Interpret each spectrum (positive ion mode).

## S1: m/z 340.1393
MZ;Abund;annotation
88.0393;121;C3H6NO2+
124.0759;137;C7H10NO+
176.1066;114;C11H14NO+
191.1070;126;C12H15O2+
202.0853;179;
203.1068;139;C13H15O2+
206.0812;132;C11H12NO3+
216.1013;113;C13H14NO2+
220.0963;273;C12H14NO3+
230.0817;159;C13H12NO3+
234.0761;135;C12H12NO4+
234.1126;291;C13H16NO3+
245.1171;122;C15H17O3+ (loss of CH5NO4)
248.0923;413;C13H14NO4+ (loss of C3H8O3)
248.1295;171;
262.1087;427;C14H16NO4+ (loss of C2H6O3)
262.1442;133;C15H20NO3+ (loss of CH2O4)
266.1032;207;C13H16NO5+ (loss of C3H6O2)
266.1364;165;
276.0878;261;C14H14NO5+ (loss of C2H8O2)
276.1246;198;
280.1186;521;C14H18NO5+ (loss of C2H4O2)
280.1548;142;
290.1034;353;C15H16NO5+ (loss of CH6O2)
290.1393;167;
294.1348;215;C15H20NO5+ (loss of CH2O2)
305.1388;223;
308.0768;121;
308.1137;999;C15H18NO6+ (loss of CH4O)
308.1509;263;
322.1299;422;
322.1660;232;
322.2024;159;
323.1132;135;C16H19O7+ (loss of NH3)
323.1511;220;
340.1404;706;precursor
Annotation?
Composition C16H22NO7+; not identified further. tR 5.0 min.

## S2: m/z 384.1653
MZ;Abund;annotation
196.0971;999;C10H14NO3+
201.0916;224;C13H13O2+
215.1077;172;C14H15O2+
229.0863;201;
232.0965;167;C13H14NO3+
243.1020;295;C15H15O3+
245.1171;186;C15H17O3+
246.1123;225;C14H16NO3+
260.0935;184;
261.1134;228;C15H17O4+
271.0988;173;
274.1084;269;C15H16NO4+
278.1046;209;
289.1076;326;C16H17O5+ (loss of C2H9NO3)
292.1191;323;C15H18NO5+ (loss of C3H8O3)
303.1232;281;C17H19O5+ (loss of CH7NO3)
306.0995;238;
306.1351;390;
307.1190;212;
317.1024;288;C17H17O6+ (loss of CH9NO2)
320.1143;234;
321.1336;389;C17H21O6+ (loss of CH5NO2)
324.1448;185;C16H22NO6+ (loss of C2H4O2)
331.1173;189;C18H19O6+ (loss of 2 H2O + NH3)
331.1549;201;
334.1301;373;
335.1137;328;C17H19O7+ (loss of CH7NO)
349.1284;598;C18H21O7+ (loss of H2O + NH3)
349.1656;391;
352.0976;223;
352.1392;531;C17H22NO7+ (loss of CH4O)
366.1551;318;C18H24NO7+ (loss of H2O)
366.1985;164;
367.1364;518;
367.1763;182;
384.1656;420;precursor
Identity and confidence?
Composition C18H26NO8+; not identified further. tR 5.0 min.

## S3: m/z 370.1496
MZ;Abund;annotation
189.0909;227;C12H13O2+
203.1065;256;C13H15O2+
218.0811;249;C12H12NO3+
229.0866;244;C14H13O3+
229.1229;208;C15H17O2+
232.0959;313;
246.1117;218;
247.0968;242;C14H15O4+
250.1079;298;C13H16NO4+
257.1172;276;C16H17O3+
260.0933;337;
261.1118;294;C15H17O4+
264.1221;288;
274.1098;217;
275.0917;343;C15H15O5+ (loss of C2H9NO3)
275.1279;259;C16H19O4+ (loss of CH5NO4)
278.1033;615;C14H16NO5+ (loss of C3H8O3)
278.1391;207;C15H20NO4+ (loss of C2H4O4)
289.1070;214;C16H17O5+ (loss of CH7NO3)
289.1436;329;
292.1194;632;
293.1023;245;C15H17O6+ (loss of C2H7NO2)
303.1234;212;
306.0988;268;
307.1179;354;C16H19O6+ (loss of CH5NO2)
310.1293;490;C15H20NO6+ (loss of C2H4O2)
317.1392;359;
320.1145;582;
321.0977;340;C16H17O7+ (loss of CH7NO)
335.1127;564;C17H19O7+ (loss of H2O + NH3)
335.1498;629;
338.1245;999;C16H20NO7+ (loss of CH4O)
352.1388;402;C17H22NO7+ (loss of H2O)
353.1237;597;C17H21O8+ (loss of NH3)
353.1615;414;
370.1514;564;precursor
What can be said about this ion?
Composition C17H24NO8+; not identified further. tR 5.0 min.

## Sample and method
Source given for the study: environmental samples
MS platform: Q Exactive
Run details: setting: Station M; extract: solid phase extraction (PPL), methanol; method: C18 reverse phase, Q Exactive, positive ESI; material: dissolved organic matter from seawater (PPL extract)
Study: Lab ETNP 2017 and 2018
